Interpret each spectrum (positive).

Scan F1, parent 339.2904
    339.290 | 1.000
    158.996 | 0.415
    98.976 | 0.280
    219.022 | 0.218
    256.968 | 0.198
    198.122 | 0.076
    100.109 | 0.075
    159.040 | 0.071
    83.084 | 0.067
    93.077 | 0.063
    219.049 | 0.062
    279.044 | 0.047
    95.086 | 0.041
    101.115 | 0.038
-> Not annotated. Elutes at 1.3 min.

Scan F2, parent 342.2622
    342.265 | 1.000 C19H36NO4+ (precursor)
    85.029 | 0.207 C4H5O2+
    283.192 | 0.099 C16H27O4+ loss of C3H9N
    240.985 | 0.039
    144.104 | 0.022
    58.069 | 0.021
    324.252 | 0.017 C19H34NO3+ loss of H2O
    181.161 | 0.016
    209.194 | 0.014
    84.088 | 0.009
    60.086 | 0.007
    93.070 | 0.007
    95.085 | 0.006
    144.098 | 0.006
-> Ion formula C19H36NO4+; adduct and structure open. Likely class: Fatty Acyls. Elutes at 0.6 min.

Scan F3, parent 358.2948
    358.294 | 1.000 C20H40NO4+ (precursor)
    341.092 | 0.200
    85.029 | 0.136 C4H5O2+
    256.963 | 0.079
    299.220 | 0.059 C17H31O4+ loss of C3H9N
    196.925 | 0.018
    197.193 | 0.013
    299.159 | 0.013
    144.102 | 0.011 C7H14NO2+
    341.243 | 0.010
    98.979 | 0.009
    274.972 | 0.008
    152.061 | 0.008
    229.034 | 0.007
-> Lipid: CAR 13:0 (C20H39NO4, [M+H]+). Elutes at 0.9 min.

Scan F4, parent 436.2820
    436.282 | 1.000 C21H43NO6P+ (precursor)
    317.178 | 0.304
    264.268 | 0.207 C18H34N+
    419.255 | 0.189 C21H40O6P+ loss of NH3
    418.275 | 0.157 C21H41NO5P+ loss of H2O
    282.283 | 0.129
    362.263 | 0.061
    318.190 | 0.057
    419.319 | 0.037
    155.009 | 0.037
    364.744 | 0.035
    113.058 | 0.034
    149.022 | 0.033
    195.030 | 0.019
-> Ion formula C21H43NO6P+; adduct and structure open. Elutes at 1.5 min.

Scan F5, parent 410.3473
    239.149 | 1.000 C10H23O6+
    149.023 | 0.938
    393.321 | 0.804 C21H45O6+ loss of NH3
    410.349 | 0.751 C21H48NO6+ (precursor)
    393.235 | 0.424
    89.060 | 0.187
    133.086 | 0.158
    279.157 | 0.117
    261.150 | 0.114
    167.033 | 0.111
    350.168 | 0.109
    155.013 | 0.051
    115.073 | 0.050
    195.121 | 0.049
-> Likely formula C21H44O6 ([M+NH4]+, ion C21H48NO6+). Likely class: Organooxygen compounds. Elutes at 1.5 min.
Structure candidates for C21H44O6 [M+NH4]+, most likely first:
2-[2-[2-[2-(2-undecoxyethoxy)ethoxy]ethoxy]ethoxy]ethanol, CCCCCCCCCCCOCCOCCOCCOCCOCCO: 0.38
CCCCCCC(C)CCCOCCOCCOCCOCCOCCO: 0.10
CCCCCCCC(C)CCOCCOCCOCCOCCOCCO: 0.10
CC(C)CCCCCCCCOCCOCCOCCOCCOCCO: 0.04
CCCCC(CC)CCCCOCCOCCOCCOCCOCCO: 0.03
not listed: 0.35

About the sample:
Organism: Mus musculus
Study design: Male mice of three strains (BKS, BL6, BTBR) with wild-type or db/+ or ob/+ genotypes were fed a control diet or a 54% lard high-fat diet for about 32 weeks. Lipidomics of sciatic nerve was used to find lipid changes linked to diet-induced peripheral neuropathy.
Method: QTOF positive mode
Material: sciatic nerve
Genotype: wild type
Strain: BTBR
Time: 36 weeks of age
Treatment: high-fat diet (54% kcal lard)
Study: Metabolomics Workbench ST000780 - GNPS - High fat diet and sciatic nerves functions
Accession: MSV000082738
